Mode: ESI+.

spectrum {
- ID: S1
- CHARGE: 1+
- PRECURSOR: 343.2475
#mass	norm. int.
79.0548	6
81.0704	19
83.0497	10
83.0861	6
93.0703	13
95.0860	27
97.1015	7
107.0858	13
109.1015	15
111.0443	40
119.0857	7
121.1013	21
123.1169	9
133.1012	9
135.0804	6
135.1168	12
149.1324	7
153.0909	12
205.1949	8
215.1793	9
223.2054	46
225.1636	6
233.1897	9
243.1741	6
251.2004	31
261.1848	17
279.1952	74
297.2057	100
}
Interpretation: Likely formula C19H34O5 ([M+H]+, ion C19H35O5+). Likely class: Fatty Acyls. Confidence 0.96. Eluted at 10.7 min.
Peaks: 79.0548 C6H7+ | 81.0704 C6H9+ | 83.0497 C5H7O+ | 83.0861 C6H11+ | 93.0703 C7H9+ | 95.0860 C7H11+ | 97.1015 C7H13+ | 107.0858 C8H11+ | 109.1015 C8H13+ | 111.0443 C6H7O2+ | 119.0857 C9H11+ | 123.1169 C9H15+ | 135.0804 C9H11O+ | 135.1168 C10H15+ | 149.1324 C11H17+ | 153.0909 C9H13O2+ | 205.1949 C15H25+ | 215.1793 C16H23+ | 223.2054 C15H27O+ | 225.1636 C17H21+ | 233.1897 C16H25O+ | 243.1741 C17H23O+ | 251.2004 C16H27O2+ | 261.1848 C17H25O2+ | 279.1952 C17H27O3+ | 297.2057 C17H29O4+

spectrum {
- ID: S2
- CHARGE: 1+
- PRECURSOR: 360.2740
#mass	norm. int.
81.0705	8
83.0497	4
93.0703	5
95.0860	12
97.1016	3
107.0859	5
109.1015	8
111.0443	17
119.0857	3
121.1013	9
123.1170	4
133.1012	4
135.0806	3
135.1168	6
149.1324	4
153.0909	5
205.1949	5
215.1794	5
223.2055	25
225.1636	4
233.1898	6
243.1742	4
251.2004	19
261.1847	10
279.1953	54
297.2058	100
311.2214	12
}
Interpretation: Likely formula C19H34O5 ([M+NH4]+, ion C19H38NO5+). Confidence 0.96. Eluted at 10.7 min.
Peaks: 81.0705 C6H9+ | 93.0703 C7H9+ | 95.0860 C7H11+ | 107.0859 C8H11+ | 109.1015 C8H13+ | 111.0443 C6H7O2+ | 135.1168 C10H15+ | 153.0909 C9H13O2+ | 215.1794 C16H23+ | 223.2055 C15H27O+ | 233.1898 C16H25O+ | 251.2004 C16H27O2+ | 261.1847 C17H25O2+ | 279.1953 C17H27O3+ | 297.2058 C17H29O4+

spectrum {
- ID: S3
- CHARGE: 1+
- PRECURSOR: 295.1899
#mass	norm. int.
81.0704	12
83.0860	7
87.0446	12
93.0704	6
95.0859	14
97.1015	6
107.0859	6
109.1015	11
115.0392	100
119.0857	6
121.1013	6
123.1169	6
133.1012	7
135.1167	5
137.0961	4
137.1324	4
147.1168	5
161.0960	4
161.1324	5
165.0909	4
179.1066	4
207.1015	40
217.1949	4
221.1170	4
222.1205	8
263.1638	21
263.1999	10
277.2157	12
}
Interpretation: Ion formula C17H27O4+; adduct and structure open. Confidence 0.99. Eluted at 10.8 min.
Peaks: 81.0704 C6H9+ | 83.0860 C6H11+ | 87.0446 C4H7O2+ | 93.0704 C7H9+ | 95.0859 C7H11+ | 97.1015 C7H13+ | 107.0859 C8H11+ | 109.1015 C8H13+ | 115.0392 C5H7O3+ | 119.0857 C9H11+ | 123.1169 C9H15+ | 135.1167 C10H15+ | 147.1168 C11H15+ | 161.1324 C12H17+ | 165.0909 C10H13O2+ | 179.1066 C11H15O2+ | 207.1015 C12H15O3+ | 217.1949 C16H25+ | 221.1170 C13H17O3+ | 263.1638 C16H23O3+

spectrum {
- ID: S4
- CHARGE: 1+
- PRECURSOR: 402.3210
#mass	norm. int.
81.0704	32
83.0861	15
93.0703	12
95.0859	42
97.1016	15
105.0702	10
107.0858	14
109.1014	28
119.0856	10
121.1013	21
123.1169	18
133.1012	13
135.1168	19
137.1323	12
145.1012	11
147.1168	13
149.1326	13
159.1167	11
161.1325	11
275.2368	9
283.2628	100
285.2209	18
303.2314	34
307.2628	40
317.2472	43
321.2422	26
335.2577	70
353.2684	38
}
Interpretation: Likely formula C22H40O5 ([M+NH4]+, ion C22H44NO5+). Confidence 0.95. Eluted at 10.8 min.
Peaks: 81.0704 C6H9+ | 83.0861 C6H11+ | 93.0703 C7H9+ | 95.0859 C7H11+ | 97.1016 C7H13+ | 105.0702 C8H9+ | 107.0858 C8H11+ | 109.1014 C8H13+ | 119.0856 C9H11+ | 123.1169 C9H15+ | 135.1168 C10H15+ | 137.1323 C10H17+ | 145.1012 C11H13+ | 147.1168 C11H15+ | 149.1326 C11H17+ | 159.1167 C12H15+ | 161.1325 C12H17+ | 275.2368 C19H31O+ | 283.2628 C18H35O2+ | 285.2209 C20H29O+ | 321.2422 C20H33O3+ | 353.2684 C21H37O4+

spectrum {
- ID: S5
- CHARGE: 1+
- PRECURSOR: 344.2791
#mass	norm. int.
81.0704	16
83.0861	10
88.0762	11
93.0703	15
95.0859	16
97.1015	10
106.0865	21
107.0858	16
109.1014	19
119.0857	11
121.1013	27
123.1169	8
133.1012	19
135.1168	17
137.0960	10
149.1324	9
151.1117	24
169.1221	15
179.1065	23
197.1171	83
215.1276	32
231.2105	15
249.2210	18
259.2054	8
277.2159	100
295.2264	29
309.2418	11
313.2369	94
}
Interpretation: Ion formula C19H38NO4+; adduct and structure open. Confidence 1.00. Eluted at 10.9 min.
Peaks: 81.0704 C6H9+ | 83.0861 C6H11+ | 93.0703 C7H9+ | 95.0859 C7H11+ | 97.1015 C7H13+ | 107.0858 C8H11+ | 109.1014 C8H13+ | 119.0857 C9H11+ | 123.1169 C9H15+ | 135.1168 C10H15+ | 137.0960 C9H13O+ | 149.1324 C11H17+ | 151.1117 C10H15O+ | 169.1221 C10H17O2+ | 179.1065 C11H15O2+ | 215.1276 C11H19O4+ | 231.2105 C17H27+ | 249.2210 C17H29O+ | 259.2054 C18H27O+ | 277.2159 C18H29O2+

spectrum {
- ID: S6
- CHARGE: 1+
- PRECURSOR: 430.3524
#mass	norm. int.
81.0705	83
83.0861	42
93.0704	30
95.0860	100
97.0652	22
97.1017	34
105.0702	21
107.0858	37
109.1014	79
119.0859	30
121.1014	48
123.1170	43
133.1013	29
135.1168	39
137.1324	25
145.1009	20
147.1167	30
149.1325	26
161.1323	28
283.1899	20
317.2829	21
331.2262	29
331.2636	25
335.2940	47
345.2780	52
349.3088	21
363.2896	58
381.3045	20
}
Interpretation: Likely formula C24H44O5 ([M+NH4]+, ion C24H48NO5+). Confidence 0.98. Eluted at 11.0 min.
Peaks: 81.0705 C6H9+ | 83.0861 C6H11+ | 93.0704 C7H9+ | 95.0860 C7H11+ | 97.0652 C6H9O+ | 97.1017 C7H13+ | 105.0702 C8H9+ | 107.0858 C8H11+ | 109.1014 C8H13+ | 119.0859 C9H11+ | 123.1170 C9H15+ | 135.1168 C10H15+ | 137.1324 C10H17+ | 145.1009 C11H13+ | 147.1167 C11H15+ | 149.1325 C11H17+ | 161.1323 C12H17+ | 331.2636 C22H35O2+ | 363.2896 C23H39O3+

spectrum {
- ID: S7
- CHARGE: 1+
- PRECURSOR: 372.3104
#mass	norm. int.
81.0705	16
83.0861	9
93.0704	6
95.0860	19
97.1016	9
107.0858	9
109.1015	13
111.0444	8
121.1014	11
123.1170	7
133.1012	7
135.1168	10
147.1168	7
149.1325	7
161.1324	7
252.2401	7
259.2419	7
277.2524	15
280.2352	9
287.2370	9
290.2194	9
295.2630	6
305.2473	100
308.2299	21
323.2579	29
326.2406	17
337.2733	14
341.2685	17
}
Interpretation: Likely formula C21H38O4 ([M+NH4]+, ion C21H42NO4+). Confidence 0.97. Eluted at 11.0 min.
Peaks: 81.0705 C6H9+ | 83.0861 C6H11+ | 93.0704 C7H9+ | 95.0860 C7H11+ | 97.1016 C7H13+ | 107.0858 C8H11+ | 109.1015 C8H13+ | 111.0444 C6H7O2+ | 123.1170 C9H15+ | 135.1168 C10H15+ | 147.1168 C11H15+ | 149.1325 C11H17+ | 161.1324 C12H17+ | 259.2419 C19H31+ | 277.2524 C19H33O+ | 287.2370 C20H31O+ | 295.2630 C19H35O2+ | 305.2473 C20H33O2+ | 323.2579 C20H35O3+ | 341.2685 C20H37O4+

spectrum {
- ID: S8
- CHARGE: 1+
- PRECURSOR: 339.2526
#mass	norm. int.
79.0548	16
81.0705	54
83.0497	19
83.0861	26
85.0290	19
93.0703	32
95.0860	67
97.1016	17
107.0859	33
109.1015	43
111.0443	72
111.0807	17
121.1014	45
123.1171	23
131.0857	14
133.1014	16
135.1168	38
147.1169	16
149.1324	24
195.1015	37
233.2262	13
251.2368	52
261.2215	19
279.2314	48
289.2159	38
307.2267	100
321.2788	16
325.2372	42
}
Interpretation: Ion formula C20H35O4+; adduct and structure open. Confidence 1.00. Eluted at 11.0 min.
Peaks: 79.0548 C6H7+ | 81.0705 C6H9+ | 83.0497 C5H7O+ | 83.0861 C6H11+ | 85.0290 C4H5O2+ | 93.0703 C7H9+ | 95.0860 C7H11+ | 97.1016 C7H13+ | 107.0859 C8H11+ | 109.1015 C8H13+ | 111.0443 C6H7O2+ | 111.0807 C7H11O+ | 123.1171 C9H15+ | 131.0857 C10H11+ | 135.1168 C10H15+ | 147.1169 C11H15+ | 149.1324 C11H17+ | 195.1015 C11H15O3+ | 233.2262 C17H29+ | 251.2368 C17H31O+ | 261.2215 C18H29O+ | 289.2159 C19H29O2+ | 307.2267 C19H31O3+ | 325.2372 C19H33O4+

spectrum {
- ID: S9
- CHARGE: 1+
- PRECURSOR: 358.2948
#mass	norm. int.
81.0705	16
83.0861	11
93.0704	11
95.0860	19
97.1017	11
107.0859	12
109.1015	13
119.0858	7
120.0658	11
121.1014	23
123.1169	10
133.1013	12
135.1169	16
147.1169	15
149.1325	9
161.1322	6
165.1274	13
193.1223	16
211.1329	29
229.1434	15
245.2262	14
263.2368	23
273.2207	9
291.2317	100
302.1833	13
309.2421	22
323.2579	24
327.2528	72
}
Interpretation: Ion formula C20H40NO4+; adduct and structure open. Confidence 1.00. Eluted at 11.0 min.
Peaks: 81.0705 C6H9+ | 83.0861 C6H11+ | 93.0704 C7H9+ | 95.0860 C7H11+ | 97.1017 C7H13+ | 107.0859 C8H11+ | 109.1015 C8H13+ | 119.0858 C9H11+ | 123.1169 C9H15+ | 135.1169 C10H15+ | 147.1169 C11H15+ | 149.1325 C11H17+ | 161.1322 C12H17+ | 165.1274 C11H17O+ | 193.1223 C12H17O2+ | 229.1434 C12H21O4+ | 245.2262 C18H29+ | 263.2368 C18H31O+ | 291.2317 C19H31O2+ | 323.2579 C20H35O3+ | 327.2528 C19H35O4+

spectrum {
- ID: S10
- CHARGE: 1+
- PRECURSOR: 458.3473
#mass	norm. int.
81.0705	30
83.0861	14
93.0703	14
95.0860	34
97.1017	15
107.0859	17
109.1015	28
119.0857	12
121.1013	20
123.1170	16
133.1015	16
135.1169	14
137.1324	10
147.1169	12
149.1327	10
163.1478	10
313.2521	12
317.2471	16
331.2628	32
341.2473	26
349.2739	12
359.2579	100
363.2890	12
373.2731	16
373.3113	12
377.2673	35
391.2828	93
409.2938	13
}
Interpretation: Likely formula C25H44O6 ([M+NH4]+, ion C25H48NO6+). Confidence 0.99. Eluted at 11.0 min.
Peaks: 81.0705 C6H9+ | 83.0861 C6H11+ | 93.0703 C7H9+ | 95.0860 C7H11+ | 97.1017 C7H13+ | 107.0859 C8H11+ | 109.1015 C8H13+ | 119.0857 C9H11+ | 123.1170 C9H15+ | 135.1169 C10H15+ | 137.1324 C10H17+ | 147.1169 C11H15+ | 149.1327 C11H17+ | 163.1478 C12H19+ | 341.2473 C23H33O2+ | 349.2739 C22H37O3+ | 359.2579 C23H35O3+

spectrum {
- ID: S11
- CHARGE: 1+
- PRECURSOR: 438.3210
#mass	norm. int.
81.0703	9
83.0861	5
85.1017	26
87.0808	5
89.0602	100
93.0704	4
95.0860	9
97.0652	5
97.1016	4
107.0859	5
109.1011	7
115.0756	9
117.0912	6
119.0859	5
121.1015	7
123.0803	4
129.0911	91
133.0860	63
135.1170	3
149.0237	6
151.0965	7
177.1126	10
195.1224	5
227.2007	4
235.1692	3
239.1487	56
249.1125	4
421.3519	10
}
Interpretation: Ion formula C25H44NO5+; adduct and structure open. Confidence 0.91. Eluted at 11.0 min.
Peaks: 81.0703 C6H9+ | 83.0861 C6H11+ | 85.1017 C6H13+ | 87.0808 C5H11O+ | 95.0860 C7H11+ | 97.0652 C6H9O+ | 107.0859 C8H11+ | 109.1011 C8H13+ | 115.0756 C6H11O2+ | 117.0912 C6H13O2+ | 119.0859 C9H11+ | 123.0803 C8H11O+ | 129.0911 C7H13O2+ | 149.0237 C8H5O3+ | 151.0965 C6H15O4+ | 195.1224 C8H19O5+

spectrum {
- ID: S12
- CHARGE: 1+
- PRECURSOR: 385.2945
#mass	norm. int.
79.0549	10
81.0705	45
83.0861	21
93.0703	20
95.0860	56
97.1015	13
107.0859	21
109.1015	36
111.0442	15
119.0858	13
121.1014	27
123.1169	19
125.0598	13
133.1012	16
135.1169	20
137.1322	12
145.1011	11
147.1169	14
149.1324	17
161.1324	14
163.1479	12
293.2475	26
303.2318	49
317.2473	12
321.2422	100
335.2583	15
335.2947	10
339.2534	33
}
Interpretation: Ion formula C22H41O5+; adduct and structure open. Confidence 0.99. Eluted at 11.1 min.
Peaks: 79.0549 C6H7+ | 81.0705 C6H9+ | 83.0861 C6H11+ | 93.0703 C7H9+ | 95.0860 C7H11+ | 97.1015 C7H13+ | 107.0859 C8H11+ | 109.1015 C8H13+ | 111.0442 C6H7O2+ | 119.0858 C9H11+ | 123.1169 C9H15+ | 125.0598 C7H9O2+ | 135.1169 C10H15+ | 137.1322 C10H17+ | 145.1011 C11H13+ | 147.1169 C11H15+ | 149.1324 C11H17+ | 161.1324 C12H17+ | 163.1479 C12H19+ | 293.2475 C19H33O2+ | 303.2318 C20H31O2+ | 317.2473 C21H33O2+ | 321.2422 C20H33O3+ | 335.2583 C21H35O3+ | 339.2534 C20H35O4+

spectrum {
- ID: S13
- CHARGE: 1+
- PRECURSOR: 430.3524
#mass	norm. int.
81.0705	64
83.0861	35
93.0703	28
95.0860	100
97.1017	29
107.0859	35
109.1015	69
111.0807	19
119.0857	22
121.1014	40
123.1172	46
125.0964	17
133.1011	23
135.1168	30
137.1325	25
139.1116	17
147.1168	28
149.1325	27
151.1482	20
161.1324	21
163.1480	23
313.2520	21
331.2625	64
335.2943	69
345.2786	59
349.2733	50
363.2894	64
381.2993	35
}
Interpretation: Likely formula C24H44O5 ([M+NH4]+, ion C24H48NO5+). Confidence 0.99. Eluted at 11.1 min.
Peaks: 81.0705 C6H9+ | 83.0861 C6H11+ | 93.0703 C7H9+ | 95.0860 C7H11+ | 97.1017 C7H13+ | 107.0859 C8H11+ | 109.1015 C8H13+ | 111.0807 C7H11O+ | 119.0857 C9H11+ | 123.1172 C9H15+ | 125.0964 C8H13O+ | 135.1168 C10H15+ | 137.1325 C10H17+ | 139.1116 C9H15O+ | 147.1168 C11H15+ | 149.1325 C11H17+ | 151.1482 C11H19+ | 161.1324 C12H17+ | 163.1480 C12H19+ | 335.2943 C22H39O2+ | 345.2786 C23H37O2+ | 363.2894 C23H39O3+

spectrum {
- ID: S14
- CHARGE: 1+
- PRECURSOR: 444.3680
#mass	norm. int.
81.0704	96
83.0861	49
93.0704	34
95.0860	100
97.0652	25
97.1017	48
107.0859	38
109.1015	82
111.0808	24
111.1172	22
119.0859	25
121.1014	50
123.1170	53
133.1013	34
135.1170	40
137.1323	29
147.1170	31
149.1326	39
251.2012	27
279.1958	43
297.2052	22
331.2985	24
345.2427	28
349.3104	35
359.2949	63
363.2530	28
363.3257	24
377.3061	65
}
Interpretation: Likely formula C25H46O5 ([M+NH4]+, ion C25H50NO5+). Confidence 0.97. Eluted at 11.1 min.
Peaks: 81.0704 C6H9+ | 83.0861 C6H11+ | 93.0704 C7H9+ | 95.0860 C7H11+ | 97.0652 C6H9O+ | 97.1017 C7H13+ | 107.0859 C8H11+ | 109.1015 C8H13+ | 111.0808 C7H11O+ | 111.1172 C8H15+ | 119.0859 C9H11+ | 123.1170 C9H15+ | 135.1170 C10H15+ | 137.1323 C10H17+ | 147.1170 C11H15+ | 149.1326 C11H17+ | 349.3104 C23H41O2+ | 359.2949 C24H39O2+ | 363.3257 C24H43O2+ | 377.3061 C24H41O3+

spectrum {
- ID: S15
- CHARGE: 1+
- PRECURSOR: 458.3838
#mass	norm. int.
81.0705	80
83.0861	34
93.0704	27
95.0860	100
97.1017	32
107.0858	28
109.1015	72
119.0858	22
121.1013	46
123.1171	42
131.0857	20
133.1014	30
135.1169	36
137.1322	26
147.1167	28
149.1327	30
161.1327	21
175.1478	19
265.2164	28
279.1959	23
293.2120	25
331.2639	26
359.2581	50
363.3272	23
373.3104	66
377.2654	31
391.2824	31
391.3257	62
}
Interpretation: Likely formula C26H48O5 ([M+NH4]+, ion C26H52NO5+). Confidence 0.94. Eluted at 11.2 min.
Peaks: 81.0705 C6H9+ | 83.0861 C6H11+ | 93.0704 C7H9+ | 95.0860 C7H11+ | 97.1017 C7H13+ | 107.0858 C8H11+ | 109.1015 C8H13+ | 119.0858 C9H11+ | 123.1171 C9H15+ | 131.0857 C10H11+ | 135.1169 C10H15+ | 137.1322 C10H17+ | 147.1167 C11H15+ | 149.1327 C11H17+ | 161.1327 C12H17+ | 175.1478 C13H19+ | 363.3272 C24H43O2+ | 373.3104 C25H41O2+

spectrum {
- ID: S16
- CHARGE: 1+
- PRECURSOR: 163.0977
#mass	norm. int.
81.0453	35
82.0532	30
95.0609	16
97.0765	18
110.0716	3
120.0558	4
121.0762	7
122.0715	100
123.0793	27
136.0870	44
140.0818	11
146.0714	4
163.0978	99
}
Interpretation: Ion formula C8H11N4+; adduct and structure open. Confidence 1.00. Eluted at 11.2 min.
Peaks: 81.0453 C4H5N2+ | 95.0609 C5H7N2+ | 97.0765 C5H9N2+ | 121.0762 C7H9N2+ | 122.0715 C6H8N3+ | 123.0793 C6H9N3+• | 136.0870 C7H10N3+ | 146.0714 C8H8N3+ | 163.0978 C8H11N4+ (precursor)

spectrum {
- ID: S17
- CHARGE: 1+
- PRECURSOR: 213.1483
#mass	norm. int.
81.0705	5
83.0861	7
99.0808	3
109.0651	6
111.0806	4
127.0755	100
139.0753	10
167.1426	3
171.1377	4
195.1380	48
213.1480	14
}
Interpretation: Ion formula C12H21O3+; adduct and structure open. Confidence 1.00. Eluted at 11.2 min.
Peaks: 81.0705 C6H9+ | 83.0861 C6H11+ | 109.0651 C7H9O+ | 127.0755 C7H11O2+ | 139.0753 C8H11O2+ | 171.1377 C10H19O2+ | 195.1380 C12H19O2+ | 213.1480 C12H21O3+ (precursor)

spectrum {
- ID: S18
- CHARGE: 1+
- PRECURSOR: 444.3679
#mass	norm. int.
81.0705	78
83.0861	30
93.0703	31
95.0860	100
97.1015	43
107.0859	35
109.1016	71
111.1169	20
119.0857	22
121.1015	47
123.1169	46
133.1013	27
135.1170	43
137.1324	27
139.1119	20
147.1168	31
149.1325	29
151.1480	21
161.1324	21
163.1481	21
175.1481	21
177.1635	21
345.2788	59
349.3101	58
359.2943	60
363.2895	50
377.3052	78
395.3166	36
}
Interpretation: Ion formula C25H50NO5+; adduct and structure open. Likely class: Fatty Acyls. Confidence 1.00. Eluted at 11.2 min.
Peaks: 81.0705 C6H9+ | 83.0861 C6H11+ | 93.0703 C7H9+ | 95.0860 C7H11+ | 97.1015 C7H13+ | 107.0859 C8H11+ | 109.1016 C8H13+ | 111.1169 C8H15+ | 119.0857 C9H11+ | 123.1169 C9H15+ | 135.1170 C10H15+ | 137.1324 C10H17+ | 139.1119 C9H15O+ | 147.1168 C11H15+ | 149.1325 C11H17+ | 151.1480 C11H19+ | 161.1324 C12H17+ | 163.1481 C12H19+ | 175.1481 C13H19+ | 177.1635 C13H21+ | 345.2788 C23H37O2+ | 349.3101 C23H41O2+ | 359.2943 C24H39O2+ | 363.2895 C23H39O3+ | 377.3052 C24H41O3+ | 395.3166 C24H43O4+

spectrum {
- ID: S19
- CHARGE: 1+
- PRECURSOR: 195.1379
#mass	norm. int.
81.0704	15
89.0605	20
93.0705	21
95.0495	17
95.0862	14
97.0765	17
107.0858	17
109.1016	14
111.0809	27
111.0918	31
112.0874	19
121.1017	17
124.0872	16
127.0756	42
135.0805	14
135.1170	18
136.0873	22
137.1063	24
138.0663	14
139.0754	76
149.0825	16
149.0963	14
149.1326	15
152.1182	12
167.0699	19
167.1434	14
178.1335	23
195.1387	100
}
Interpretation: Ion formula C12H19O2+; adduct and structure open. Confidence 0.99. Eluted at 11.2 min.
Peaks: 81.0704 C6H9+ | 93.0705 C7H9+ | 95.0495 C6H7O+ | 95.0862 C7H11+ | 107.0858 C8H11+ | 109.1016 C8H13+ | 111.0809 C7H11O+ | 127.0756 C7H11O2+ | 135.0805 C9H11O+ | 135.1170 C10H15+ | 139.0754 C8H11O2+ | 149.0963 C10H13O+ | 149.1326 C11H17+ | 167.1434 C11H19O+ | 195.1387 C12H19O2+ (precursor)

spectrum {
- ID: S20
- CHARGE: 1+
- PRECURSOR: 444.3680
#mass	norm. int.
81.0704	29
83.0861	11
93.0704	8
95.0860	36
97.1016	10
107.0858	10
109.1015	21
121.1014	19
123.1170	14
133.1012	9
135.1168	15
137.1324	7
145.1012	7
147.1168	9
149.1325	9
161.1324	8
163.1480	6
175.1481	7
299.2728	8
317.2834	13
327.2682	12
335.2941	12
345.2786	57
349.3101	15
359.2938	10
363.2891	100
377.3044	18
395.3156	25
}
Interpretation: Ion formula C25H50NO5+; adduct and structure open. Confidence 1.00. Eluted at 11.3 min.
Peaks: 81.0704 C6H9+ | 83.0861 C6H11+ | 93.0704 C7H9+ | 95.0860 C7H11+ | 97.1016 C7H13+ | 107.0858 C8H11+ | 109.1015 C8H13+ | 123.1170 C9H15+ | 135.1168 C10H15+ | 137.1324 C10H17+ | 145.1012 C11H13+ | 147.1168 C11H15+ | 149.1325 C11H17+ | 161.1324 C12H17+ | 163.1480 C12H19+ | 175.1481 C13H19+ | 327.2682 C23H35O+ | 345.2786 C23H37O2+ | 349.3101 C23H41O2+ | 363.2891 C23H39O3+ | 395.3156 C24H43O4+

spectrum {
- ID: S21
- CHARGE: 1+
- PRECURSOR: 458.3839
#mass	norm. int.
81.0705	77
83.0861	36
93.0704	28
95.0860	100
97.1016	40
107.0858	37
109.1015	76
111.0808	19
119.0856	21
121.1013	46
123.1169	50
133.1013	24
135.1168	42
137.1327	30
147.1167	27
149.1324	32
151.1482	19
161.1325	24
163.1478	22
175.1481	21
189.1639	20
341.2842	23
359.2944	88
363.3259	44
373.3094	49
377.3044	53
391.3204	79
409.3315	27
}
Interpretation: Likely formula C26H48O5 ([M+NH4]+, ion C26H52NO5+). Confidence 0.98. Eluted at 11.4 min.
Peaks: 81.0705 C6H9+ | 83.0861 C6H11+ | 93.0704 C7H9+ | 95.0860 C7H11+ | 97.1016 C7H13+ | 107.0858 C8H11+ | 109.1015 C8H13+ | 111.0808 C7H11O+ | 119.0856 C9H11+ | 123.1169 C9H15+ | 135.1168 C10H15+ | 137.1327 C10H17+ | 147.1167 C11H15+ | 149.1324 C11H17+ | 151.1482 C11H19+ | 161.1325 C12H17+ | 163.1478 C12H19+ | 175.1481 C13H19+ | 189.1639 C14H21+ | 341.2842 C24H37O+ | 359.2944 C24H39O2+ | 363.3259 C24H43O2+ | 391.3204 C25H43O3+ | 409.3315 C25H45O4+

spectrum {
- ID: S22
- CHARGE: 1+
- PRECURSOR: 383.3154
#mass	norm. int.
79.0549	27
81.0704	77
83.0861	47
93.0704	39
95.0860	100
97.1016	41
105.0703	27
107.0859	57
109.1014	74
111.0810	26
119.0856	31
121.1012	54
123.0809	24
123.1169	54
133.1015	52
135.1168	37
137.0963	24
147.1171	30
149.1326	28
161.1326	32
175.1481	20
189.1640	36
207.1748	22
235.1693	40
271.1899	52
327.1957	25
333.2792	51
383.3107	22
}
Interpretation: Likely formula C23H42O4 ([M+H]+, ion C23H43O4+). Confidence 0.83. Eluted at 11.4 min.
Peaks: 79.0549 C6H7+ | 81.0704 C6H9+ | 83.0861 C6H11+ | 93.0704 C7H9+ | 95.0860 C7H11+ | 97.1016 C7H13+ | 105.0703 C8H9+ | 107.0859 C8H11+ | 109.1014 C8H13+ | 111.0810 C7H11O+ | 119.0856 C9H11+ | 123.0809 C8H11O+ | 123.1169 C9H15+ | 135.1168 C10H15+ | 137.0963 C9H13O+ | 147.1171 C11H15+ | 149.1326 C11H17+ | 161.1326 C12H17+ | 175.1481 C13H19+ | 189.1640 C14H21+ | 207.1748 C14H23O+ | 333.2792 C22H37O2+

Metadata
Source given for the study: environmental samples
Acquired on: Q Exactive
Preparation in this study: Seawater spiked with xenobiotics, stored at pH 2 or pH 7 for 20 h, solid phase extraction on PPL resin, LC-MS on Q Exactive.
This injection: time: 20 h; dose: 10 ng; setting: coastal seawater pier; storage ph: 2; treatment: xenobiotic mix spike; material: seawater extracted on PPL resin
Data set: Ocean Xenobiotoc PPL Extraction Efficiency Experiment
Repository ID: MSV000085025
